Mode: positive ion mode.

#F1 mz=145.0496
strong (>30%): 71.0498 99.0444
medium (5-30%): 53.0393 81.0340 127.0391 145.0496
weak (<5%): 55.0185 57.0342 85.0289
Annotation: The ion is C6H9O4+. Possibly formed in the source. Confidence 1.00. It comes off at 0.4 min.
Peak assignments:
145.0496 = C6H9O4+ precursor
127.0391 = C6H7O3+ (H2O lost)
99.0444 = C5H7O2+ (CH2O2 lost)
81.0340 = C5H5O+ (CH2O2 + H2O lost)
71.0498 = C4H7O+ (C2H2O3 lost)
57.0342 = C3H5O+ (C3H4O3 lost)
53.0393 = C4H5+ (C2H4O4 lost)

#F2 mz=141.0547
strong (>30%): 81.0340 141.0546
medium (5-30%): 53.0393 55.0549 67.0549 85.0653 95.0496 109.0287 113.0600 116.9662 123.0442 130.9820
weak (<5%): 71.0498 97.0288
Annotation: Ion C7H9O3+, likely [M+H]+ of C7H8O3; structure open. Confidence 0.73. It comes off at 0.4 min.
Chance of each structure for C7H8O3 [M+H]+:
COCc1ccc(C=O)o1 (10%)
4-methoxycyclohex-4-ene-1,2-dione, COC1=CCC(=O)C(=O)C1 (4%)
4-methoxycyclohex-4-ene-1,3-dione, COC1=CCC(=O)CC1=O (3%)
none of these (83%)
Peak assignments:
141.0546 = C7H9O3+ precursor
123.0442 = C7H7O2+ (H2O lost)
113.0600 = C6H9O2+ (CO lost)
109.0287 = C6H5O2+ (CH4O lost)
95.0496 = C6H7O+ (CH2O2 lost)
85.0653 = C5H9O+ (C2O2 lost)
81.0340 = C5H5O+ (C2H4O2 lost)
67.0549 = C5H7+ (C2H2O3 lost)
55.0549 = C4H7+ (C3H2O3 lost)
53.0393 = C4H5+ (C3H4O3 lost)

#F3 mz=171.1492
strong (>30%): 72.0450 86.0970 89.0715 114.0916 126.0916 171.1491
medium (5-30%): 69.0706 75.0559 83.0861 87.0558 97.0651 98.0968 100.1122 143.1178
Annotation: Ion C9H19N2O+, likely [M+H]+ of C9H18N2O; structure open. Confidence 0.91. It comes off at 0.7 min.
Chance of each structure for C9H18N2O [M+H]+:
3-Cyclohexyl-1,1-dimethylurea, CN(C)C(=O)NC1CCCCC1 (36%)
none of these (64%)
Peak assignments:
171.1491 = C9H19N2O+ precursor
143.1178 = C7H15N2O+ (C2H4 lost)
126.0916 = C7H12NO+ (C2H7N lost)
114.0916 = C6H12NO+ (C3H7N lost)
100.1122 = C6H14N+ (C3H5NO lost)
98.0968 = C6H12N+ (C3H7NO lost)
97.0651 = C6H9O+ (C3H10N2 lost)
89.0715 = C3H9N2O+ (C6H10 lost)
87.0558 = C3H7N2O+ (C6H12 lost)
86.0970 = C5H12N+ (C4H7NO lost)
83.0861 = C6H11+ (C3H8N2O lost)
75.0559 = C2H7N2O+ (C7H12 lost)
72.0450 = C3H6NO+ (C6H13N lost)
69.0706 = C5H9+ (C4H10N2O lost)

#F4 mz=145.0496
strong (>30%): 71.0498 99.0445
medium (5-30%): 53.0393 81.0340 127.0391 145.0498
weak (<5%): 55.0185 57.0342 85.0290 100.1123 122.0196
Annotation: The ion is C6H9O4+. Possibly formed in the source. Confidence 1.00. It comes off at 0.7 min.
Peak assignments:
145.0498 = C6H9O4+ precursor
127.0391 = C6H7O3+ (H2O lost)
99.0445 = C5H7O2+ (CH2O2 lost)
81.0340 = C5H5O+ (CH2O2 + H2O lost)
71.0498 = C4H7O+ (C2H2O3 lost)
57.0342 = C3H5O+ (C3H4O3 lost)
55.0185 = C3H3O+ (C3H6O3 lost)
53.0393 = C4H5+ (C2H4O4 lost)

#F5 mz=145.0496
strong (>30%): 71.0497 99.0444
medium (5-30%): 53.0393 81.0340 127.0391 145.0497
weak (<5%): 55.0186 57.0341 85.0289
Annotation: The ion is C6H9O4+. Possibly formed in the source. Confidence 1.00. It comes off at 0.5 min.
Peak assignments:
145.0497 = C6H9O4+ precursor
127.0391 = C6H7O3+ (H2O lost)
99.0444 = C5H7O2+ (CH2O2 lost)
81.0340 = C5H5O+ (CH2O2 + H2O lost)
71.0497 = C4H7O+ (C2H2O3 lost)
57.0341 = C3H5O+ (C3H4O3 lost)
55.0186 = C3H3O+ (C3H6O3 lost)
53.0393 = C4H5+ (C2H4O4 lost)

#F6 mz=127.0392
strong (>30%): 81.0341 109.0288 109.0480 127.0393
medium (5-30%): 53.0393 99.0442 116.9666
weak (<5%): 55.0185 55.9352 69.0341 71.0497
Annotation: The ion is C6H7O3+. Confidence 1.00. It comes off at 0.3 min.
Peak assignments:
127.0393 = C6H7O3+ precursor
109.0288 = C6H5O2+ (H2O lost)
99.0442 = C5H7O2+ (CO lost)
81.0341 = C5H5O+ (CH2O2 lost)
53.0393 = C4H5+ (C2H2O3 lost)

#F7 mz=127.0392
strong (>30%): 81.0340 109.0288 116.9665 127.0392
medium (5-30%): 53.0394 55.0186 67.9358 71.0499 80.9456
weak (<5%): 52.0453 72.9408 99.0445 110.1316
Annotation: The ion is C6H7O3+. Confidence 1.00. It comes off at 0.2 min.
Peak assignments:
127.0392 = C6H7O3+ precursor
109.0288 = C6H5O2+ (H2O lost)
99.0445 = C5H7O2+ (CO lost)
81.0340 = C5H5O+ (CH2O2 lost)
71.0499 = C4H7O+ (C2O2 lost)
55.0186 = C3H3O+ (C3H4O2 lost)
53.0394 = C4H5+ (C2H2O3 lost)

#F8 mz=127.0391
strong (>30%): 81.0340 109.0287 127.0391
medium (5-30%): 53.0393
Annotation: The ion is C6H7O3+. Confidence 1.00. It comes off at 0.5 min.
Peak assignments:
127.0391 = C6H7O3+ precursor
109.0287 = C6H5O2+ (H2O lost)
81.0340 = C5H5O+ (CH2O2 lost)
53.0393 = C4H5+ (C2H2O3 lost)

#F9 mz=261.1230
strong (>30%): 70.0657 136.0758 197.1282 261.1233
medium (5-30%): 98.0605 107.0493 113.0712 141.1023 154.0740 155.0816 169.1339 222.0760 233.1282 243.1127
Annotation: Tentative: cyclo(tyrosyl-prolyl) (C14H16N2O3, [M+H]+), O=C1C(Cc2ccc(O)cc2)N=C(O)C2CCCN12, or a close isomer. Compound class: Organic acids and derivatives / Carboxylic acids and derivatives. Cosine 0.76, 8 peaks. It comes off at 0.6 min.
Peak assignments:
261.1233 = C14H17N2O3+ precursor
155.0816 = C7H11N2O2+ (C7H6O lost)
141.1023 = C7H13N2O+ (C7H4O2 lost)
136.0758 = C8H10NO+ (C6H7NO2 lost)
107.0493 = C7H7O+ (C7H10N2O2 lost)
70.0657 = C4H8N+ (C10H9NO3 lost)

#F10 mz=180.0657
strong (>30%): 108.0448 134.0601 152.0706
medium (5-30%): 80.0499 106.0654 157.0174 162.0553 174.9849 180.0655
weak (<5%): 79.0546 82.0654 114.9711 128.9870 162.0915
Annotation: The ion is C9H10NO3+. Confidence 1.00. It comes off at 0.6 min.
Chance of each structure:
2-[2-formyl-5-(hydroxymethyl)pyrrol-1-yl]propanoic acid, CC(C(=O)O)n1c(C=O)ccc1CO as [M+H-H2O]+ (in silico) (17%)
CC1C(=O)OCc2ccc(C=O)n21 as [M+H]+ (4%)
none of these (79%)
Peak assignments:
180.0655 = C9H10NO3+ precursor
162.0553 = C9H8NO2+ (H2O lost)
152.0706 = C8H10NO2+ (CO lost)
134.0601 = C8H8NO+ (CH2O2 lost)
108.0448 = C6H6NO+ (C3H4O2 lost)
106.0654 = C7H8N+ (C2H2O3 lost)
80.0499 = C5H6N+ (C4H4O3 lost)

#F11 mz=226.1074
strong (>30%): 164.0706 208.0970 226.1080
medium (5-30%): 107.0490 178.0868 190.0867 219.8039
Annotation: Ion C11H16NO4+, likely [M+H]+ of C11H15NO4; structure open. Confidence 0.97. It comes off at 0.7 min.
Peak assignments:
226.1080 = C11H16NO4+ precursor
208.0970 = C11H14NO3+ (H2O lost)
190.0867 = C11H12NO2+ (2 H2O lost)
178.0868 = C10H12NO2+ (CH4O2 lost)
164.0706 = C9H10NO2+ (C2H6O2 lost)
107.0490 = C7H7O+ (C4H9NO3 lost)

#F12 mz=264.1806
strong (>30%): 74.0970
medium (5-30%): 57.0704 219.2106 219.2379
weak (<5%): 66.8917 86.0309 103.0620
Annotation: The ion is C12H26NO5+. Confidence 0.91. It comes off at 0.4 min.
Peak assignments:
74.0970 = C4H12N+ (C8H14O5 lost)
57.0704 = C4H9+

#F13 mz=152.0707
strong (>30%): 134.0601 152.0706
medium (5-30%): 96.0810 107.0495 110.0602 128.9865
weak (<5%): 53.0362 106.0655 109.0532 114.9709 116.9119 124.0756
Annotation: The ion is C8H10NO2+. Possibly formed in the source. Confidence 1.00. It comes off at 0.6 min.
Peak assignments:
152.0706 = C8H10NO2+ precursor
134.0601 = C8H8NO+ (H2O lost)
124.0756 = C7H10NO+ (CO lost)
110.0602 = C6H8NO+ (C2H2O lost)
107.0495 = C7H7O+ (CH3NO lost)
106.0655 = C7H8N+ (CH2O2 lost)
96.0810 = C6H10N+ (C2O2 lost)

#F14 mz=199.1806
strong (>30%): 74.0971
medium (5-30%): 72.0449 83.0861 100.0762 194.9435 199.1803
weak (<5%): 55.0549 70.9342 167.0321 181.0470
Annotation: Ion C11H23N2O+, likely [M+H]+ of C11H22N2O; structure open. Class: Organic carbonic acids and derivatives. Confidence 0.95. It comes off at 0.2 min.
Chance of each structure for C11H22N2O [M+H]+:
3-cyclohexyl-1,1-diethylurea, CCN(CC)C(=O)NC1CCCCC1 (20%)
none of these (80%)
Peak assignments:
199.1803 = C11H23N2O+ precursor
100.0762 = C5H10NO+ (C6H13N lost)
83.0861 = C6H11+ (C5H12N2O lost)
74.0971 = C4H12N+ (C7H11NO lost)
72.0449 = C3H6NO+ (C8H17N lost)

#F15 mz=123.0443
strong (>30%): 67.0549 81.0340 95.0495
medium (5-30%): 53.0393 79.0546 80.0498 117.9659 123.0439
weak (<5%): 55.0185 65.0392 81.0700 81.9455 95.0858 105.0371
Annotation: The ion is C7H7O2+. Confidence 1.00. It comes off at 0.7 min.
Peak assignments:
123.0439 = C7H7O2+ precursor
95.0495 = C6H7O+ (CO lost)
81.0340 = C5H5O+ (C2H2O lost)
79.0546 = C6H7+ (CO2 lost)
67.0549 = C5H7+ (C2O2 lost)
53.0393 = C4H5+ (C3H2O2 lost)

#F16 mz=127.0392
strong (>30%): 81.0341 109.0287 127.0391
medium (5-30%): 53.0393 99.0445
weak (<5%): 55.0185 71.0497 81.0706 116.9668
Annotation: The ion is C6H7O3+. Confidence 1.00. It comes off at 0.7 min.
Peak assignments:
127.0391 = C6H7O3+ precursor
109.0287 = C6H5O2+ (H2O lost)
99.0445 = C5H7O2+ (CO lost)
81.0341 = C5H5O+ (CH2O2 lost)
71.0497 = C4H7O+ (C2O2 lost)
55.0185 = C3H3O+ (C3H4O2 lost)
53.0393 = C4H5+ (C2H2O3 lost)

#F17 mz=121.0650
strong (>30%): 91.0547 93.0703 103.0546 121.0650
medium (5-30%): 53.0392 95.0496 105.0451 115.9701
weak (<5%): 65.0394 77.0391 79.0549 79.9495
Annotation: The ion is C8H9O+. Confidence 1.00. It comes off at 0.8 min.
Peak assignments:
121.0650 = C8H9O+ precursor
103.0546 = C8H7+ (H2O lost)
95.0496 = C6H7O+ (C2H2 lost)
93.0703 = C7H9+ (CO lost)
91.0547 = C7H7+ (CH2O lost)
77.0391 = C6H5+ (C2H4O lost)
65.0394 = C5H5+ (C3H4O lost)
53.0392 = C4H5+ (C4H4O lost)

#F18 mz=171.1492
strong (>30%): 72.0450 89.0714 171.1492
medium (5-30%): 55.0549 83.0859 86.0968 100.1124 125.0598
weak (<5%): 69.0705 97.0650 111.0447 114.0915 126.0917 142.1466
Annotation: Ion C9H19N2O+, likely [M+H]+ of C9H18N2O; structure open. Confidence 0.94. It comes off at 0.8 min.
Chance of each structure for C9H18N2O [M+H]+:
3-Cyclohexyl-1,1-dimethylurea, CN(C)C(=O)NC1CCCCC1 (38%)
none of these (62%)
Peak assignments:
171.1492 = C9H19N2O+ precursor
100.1124 = C6H14N+ (C3H5NO lost)
89.0714 = C3H9N2O+ (C6H10 lost)
86.0968 = C5H12N+ (C4H7NO lost)
83.0859 = C6H11+ (C3H8N2O lost)
72.0450 = C3H6NO+ (C6H13N lost)
55.0549 = C4H7+ (C5H12N2O lost)

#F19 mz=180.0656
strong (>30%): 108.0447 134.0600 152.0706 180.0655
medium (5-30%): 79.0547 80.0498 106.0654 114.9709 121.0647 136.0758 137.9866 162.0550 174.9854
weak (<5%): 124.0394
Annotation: The ion is C9H10NO3+. Confidence 1.00. It comes off at 0.8 min.
Chance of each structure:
2-[2-formyl-5-(hydroxymethyl)pyrrol-1-yl]propanoic acid, CC(C(=O)O)n1c(C=O)ccc1CO as [M+H-H2O]+ (in silico) (17%)
CC1C(=O)OCc2ccc(C=O)n21 as [M+H]+ (4%)
none of these (79%)
Peak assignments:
180.0655 = C9H10NO3+ precursor
162.0550 = C9H8NO2+ (H2O lost)
152.0706 = C8H10NO2+ (CO lost)
136.0758 = C8H10NO+ (CO2 lost)
134.0600 = C8H8NO+ (CH2O2 lost)
124.0394 = C6H6NO2+ (C3H4O lost)
121.0647 = C8H9O+ (CHNO2 lost)
108.0447 = C6H6NO+ (C3H4O2 lost)
106.0654 = C7H8N+ (C2H2O3 lost)
80.0498 = C5H6N+ (C4H4O3 lost)
79.0547 = C6H7+ (C3H3NO3 lost)

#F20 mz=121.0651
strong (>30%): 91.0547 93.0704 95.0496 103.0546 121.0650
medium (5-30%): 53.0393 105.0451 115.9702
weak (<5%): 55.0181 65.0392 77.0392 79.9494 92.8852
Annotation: The ion is C8H9O+. Confidence 1.00. It comes off at 0.7 min.
Peak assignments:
121.0650 = C8H9O+ precursor
103.0546 = C8H7+ (H2O lost)
95.0496 = C6H7O+ (C2H2 lost)
93.0704 = C7H9+ (CO lost)
91.0547 = C7H7+ (CH2O lost)
77.0392 = C6H5+ (C2H4O lost)
53.0393 = C4H5+ (C4H4O lost)

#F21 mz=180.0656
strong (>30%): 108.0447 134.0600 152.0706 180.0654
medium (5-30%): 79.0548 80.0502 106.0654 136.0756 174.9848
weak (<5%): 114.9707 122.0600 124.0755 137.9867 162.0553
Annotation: The ion is C9H10NO3+. Confidence 1.00. It comes off at 0.7 min.
Chance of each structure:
2-[2-formyl-5-(hydroxymethyl)pyrrol-1-yl]propanoic acid, CC(C(=O)O)n1c(C=O)ccc1CO as [M+H-H2O]+ (in silico) (17%)
CC1C(=O)OCc2ccc(C=O)n21 as [M+H]+ (4%)
none of these (79%)
Peak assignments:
180.0654 = C9H10NO3+ precursor
152.0706 = C8H10NO2+ (CO lost)
136.0756 = C8H10NO+ (CO2 lost)
134.0600 = C8H8NO+ (CH2O2 lost)
108.0447 = C6H6NO+ (C3H4O2 lost)
106.0654 = C7H8N+ (C2H2O3 lost)
80.0502 = C5H6N+ (C4H4O3 lost)
79.0548 = C6H7+ (C3H3NO3 lost)

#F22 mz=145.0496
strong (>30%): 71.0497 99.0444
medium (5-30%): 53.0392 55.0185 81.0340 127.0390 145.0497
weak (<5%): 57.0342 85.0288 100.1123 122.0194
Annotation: The ion is C6H9O4+. Possibly formed in the source. Confidence 1.00. It comes off at 0.8 min.
Peak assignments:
145.0497 = C6H9O4+ precursor
127.0390 = C6H7O3+ (H2O lost)
99.0444 = C5H7O2+ (CH2O2 lost)
81.0340 = C5H5O+ (CH2O2 + H2O lost)
71.0497 = C4H7O+ (C2H2O3 lost)
57.0342 = C3H5O+ (C3H4O3 lost)
55.0185 = C3H3O+ (C3H6O3 lost)
53.0392 = C4H5+ (C2H4O4 lost)

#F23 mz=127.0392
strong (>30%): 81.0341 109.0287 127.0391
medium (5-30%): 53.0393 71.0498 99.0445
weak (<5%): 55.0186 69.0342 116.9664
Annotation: The ion is C6H7O3+. Confidence 1.00. It comes off at 0.8 min.
Peak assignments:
127.0391 = C6H7O3+ precursor
109.0287 = C6H5O2+ (H2O lost)
99.0445 = C5H7O2+ (CO lost)
81.0341 = C5H5O+ (CH2O2 lost)
71.0498 = C4H7O+ (C2O2 lost)
55.0186 = C3H3O+ (C3H4O2 lost)
53.0393 = C4H5+ (C2H2O3 lost)

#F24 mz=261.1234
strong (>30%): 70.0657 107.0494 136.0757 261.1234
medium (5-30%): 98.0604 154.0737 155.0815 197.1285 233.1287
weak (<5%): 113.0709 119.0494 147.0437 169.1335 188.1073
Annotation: cyclo(tyrosyl-prolyl), C14H16N2O3, [M+H]+, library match (level 2). SMILES O=C1C(Cc2ccc(O)cc2)N=C(O)C2CCCN12. Belongs to Carboxylic acids and derivatives. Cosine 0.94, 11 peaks. It comes off at 0.7 min.
Peak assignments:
261.1234 = C14H17N2O3+ precursor
233.1287 = C13H17N2O2+ (CO lost)
188.1073 = C12H14NO+ (C2H3NO2 lost)
155.0815 = C7H11N2O2+ (piece *C1N=C(O)C2CCCN2C1=O)
147.0437 = C9H7O2+ (C5H10N2O lost)
136.0757 = C8H10NO+ tyrosine immonium
119.0494 = C8H7O+ (C6H10N2O2 lost)
113.0709 = C5H9N2O+ (C9H8O2 lost)
107.0494 = C7H7O+ hydroxybenzyl
98.0604 = C5H8NO+ (C9H9NO2 lost)
70.0657 = C4H8N+ pyrrolinium (proline/pyrrolidine immonium)

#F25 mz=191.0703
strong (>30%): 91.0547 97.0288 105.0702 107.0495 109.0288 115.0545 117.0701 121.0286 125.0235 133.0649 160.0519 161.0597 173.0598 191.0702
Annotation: The ion is C11H11O3+. Confidence 1.00. It comes off at 0.4 min.
Peak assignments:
191.0702 = C11H11O3+ precursor
173.0598 = C11H9O2+ (H2O lost)
161.0597 = C10H9O2+ (CH2O lost)
160.0519 = C10H8O2+•
133.0649 = C9H9O+ (C2H2O2 lost)
125.0235 = C6H5O3+ (C5H6 lost)
121.0286 = C7H5O2+ (C4H6O lost)
117.0701 = C9H9+ (C2H2O3 lost)
115.0545 = C9H7+ (C2H4O3 lost)
109.0288 = C6H5O2+ (C5H6O lost)
107.0495 = C7H7O+ (C4H4O2 lost)
105.0702 = C8H9+ (C3H2O3 lost)
97.0288 = C5H5O2+ (C6H6O lost)
91.0547 = C7H7+ (C4H4O3 lost)

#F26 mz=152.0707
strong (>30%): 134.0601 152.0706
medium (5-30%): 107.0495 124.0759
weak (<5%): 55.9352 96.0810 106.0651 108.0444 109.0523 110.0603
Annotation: The ion is C8H10NO2+. Confidence 1.00. It comes off at 0.4 min.
Peak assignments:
152.0706 = C8H10NO2+ precursor
134.0601 = C8H8NO+ (H2O lost)
124.0759 = C7H10NO+ (CO lost)
110.0603 = C6H8NO+ (C2H2O lost)
107.0495 = C7H7O+ (CH3NO lost)
106.0651 = C7H8N+ (CH2O2 lost)

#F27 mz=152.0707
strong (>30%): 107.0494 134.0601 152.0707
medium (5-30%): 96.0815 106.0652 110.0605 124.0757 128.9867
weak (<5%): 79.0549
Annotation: The ion is C8H10NO2+. Confidence 1.00. It comes off at 0.5 min.
Chance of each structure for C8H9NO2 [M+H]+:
Acetaminophen, CC(=O)Nc1ccc(O)cc1 (21%)
Mandelamide, NC(=O)C(O)c1ccccc1 (6%)
4-Hydroxyphenylacetamide, NC(=O)Cc1ccc(O)cc1 (4%)
none of these (69%)
Peak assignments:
152.0707 = C8H10NO2+ precursor
134.0601 = C8H8NO+ (H2O lost)
124.0757 = C7H10NO+ (CO lost)
110.0605 = C6H8NO+ (C2H2O lost)
107.0494 = C7H7O+ (CH3NO lost)
106.0652 = C7H8N+ (CH2O2 lost)
96.0815 = C6H10N+ (C2O2 lost)
79.0549 = C6H7+ (C2H3NO2 lost)

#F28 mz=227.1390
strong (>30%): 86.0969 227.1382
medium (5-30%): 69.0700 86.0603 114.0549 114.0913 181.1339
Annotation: Ion C11H19N2O3+, likely [M+H]+ of C11H18N2O3; structure open. Class: Carboxylic acids and derivatives. Confidence 0.83. It comes off at 0.9 min.
Chance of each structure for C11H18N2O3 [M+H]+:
cyclo(L-Leu-L-4-Hyp), CC(C)CC1NC(=O)C2CC(O)CN2C1=O (15%)
CC(C)CC1NC(=O)C2C(O)CCN2C1=O (11%)
CCC(C)C1NC(=O)C2CC(O)CN2C1=O (6%)
CCC(C)C1NC(=O)C2C(O)CCN2C1=O (4%)
CC(C)CC1N=C(O)C2CCC(O)N2C1=O (3%)
none of these (61%)
Peak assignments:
227.1382 = C11H19N2O3+ precursor
181.1339 = C10H17N2O+ (CH2O2 lost)
114.0913 = C6H12NO+ (C5H7NO2 lost)
114.0549 = C5H8NO2+ (C6H11NO lost)
86.0969 = C5H12N+ (C6H7NO3 lost)
86.0603 = C4H8NO+ (C7H11NO2 lost)
69.0700 = C5H9+ (C6H10N2O3 lost)

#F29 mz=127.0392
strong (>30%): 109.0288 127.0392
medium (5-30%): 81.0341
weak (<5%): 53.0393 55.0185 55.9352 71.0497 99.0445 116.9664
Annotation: The ion is C6H7O3+. Confidence 1.00. It comes off at 0.6 min.
Peak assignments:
127.0392 = C6H7O3+ precursor
109.0288 = C6H5O2+ (H2O lost)
99.0445 = C5H7O2+ (CO lost)
81.0341 = C5H5O+ (CH2O2 lost)
71.0497 = C4H7O+ (C2O2 lost)
53.0393 = C4H5+ (C2H2O3 lost)

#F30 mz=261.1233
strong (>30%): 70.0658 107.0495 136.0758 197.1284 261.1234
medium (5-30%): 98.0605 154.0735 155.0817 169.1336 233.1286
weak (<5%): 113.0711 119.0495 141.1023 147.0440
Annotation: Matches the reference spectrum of cyclo(tyrosyl-prolyl). Formula C14H16N2O3, ion [M+H]+, structure O=C1C(Cc2ccc(O)cc2)N=C(O)C2CCCN12. Compound class: Carboxylic acids and derivatives. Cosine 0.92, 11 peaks. It comes off at 0.8 min.
Peak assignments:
261.1234 = C14H17N2O3+ precursor
233.1286 = C13H17N2O2+ (CO lost)
155.0817 = C7H11N2O2+ (piece *C1N=C(O)C2CCCN2C1=O)
147.0440 = C9H7O2+ (C5H10N2O lost)
136.0758 = C8H10NO+ tyrosine immonium
119.0495 = C8H7O+ (C6H10N2O2 lost)
113.0711 = C5H9N2O+ (C9H8O2 lost)
107.0495 = C7H7O+ hydroxybenzyl
98.0605 = C5H8NO+ (C9H9NO2 lost)
70.0658 = C4H8N+ pyrrolinium (proline/pyrrolidine immonium)

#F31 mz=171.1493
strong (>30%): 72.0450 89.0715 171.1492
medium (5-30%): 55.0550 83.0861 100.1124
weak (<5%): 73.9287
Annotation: Ion C9H19N2O+, likely [M+H]+ of C9H18N2O; structure open. Confidence 0.90. It comes off at 0.2 min.
Chance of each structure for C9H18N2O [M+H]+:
3-Cyclohexyl-1,1-dimethylurea, CN(C)C(=O)NC1CCCCC1 (28%)
none of these (72%)
Peak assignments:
171.1492 = C9H19N2O+ precursor
100.1124 = C6H14N+ (C3H5NO lost)
89.0715 = C3H9N2O+ (C6H10 lost)
83.0861 = C6H11+ (C3H8N2O lost)
72.0450 = C3H6NO+ (C6H13N lost)
55.0550 = C4H7+ (C5H12N2O lost)

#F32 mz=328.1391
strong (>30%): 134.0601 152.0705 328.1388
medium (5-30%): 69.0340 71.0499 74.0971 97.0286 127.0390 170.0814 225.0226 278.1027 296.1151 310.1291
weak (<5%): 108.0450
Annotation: The ion is C15H22NO7+. Confidence 1.00. It comes off at 0.4 min.
Peak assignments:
328.1388 = C15H22NO7+ precursor
310.1291 = C15H20NO6+ (H2O lost)
278.1027 = C14H16NO5+ (CH6O2 lost)
170.0814 = C8H12NO3+ (C7H10O4 lost)
152.0705 = C8H10NO2+ (C7H12O5 lost)
134.0601 = C8H8NO+ (C7H14O6 lost)
127.0390 = C6H7O3+
108.0450 = C6H6NO+
97.0286 = C5H5O2+
74.0971 = C4H12N+
71.0499 = C4H7O+
69.0340 = C4H5O+

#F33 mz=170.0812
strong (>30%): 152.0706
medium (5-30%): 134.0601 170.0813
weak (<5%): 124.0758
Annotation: Best structure, with high confidence: pyridoxine, Cc1ncc(CO)c(CO)c1O (C8H11NO3, [M+H]+). Class: Pyridines and derivatives. Confidence 0.91. It comes off at 0.3 min.
Chance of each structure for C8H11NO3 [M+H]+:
pyridoxine, Cc1ncc(CO)c(CO)c1O (91%)
none of these (9%)
Peak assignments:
170.0813 = C8H12NO3+ precursor
152.0706 = C8H10NO2+ (H2O lost)
134.0601 = C8H8NO+ (2 H2O lost)

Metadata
Organisms in the study include: Botrytis cinerea, Bacillus subtilis
Instrument: Q Exactive HF
Method: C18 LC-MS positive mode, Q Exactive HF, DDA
Study: Botrytis-Bacillus - Interaction
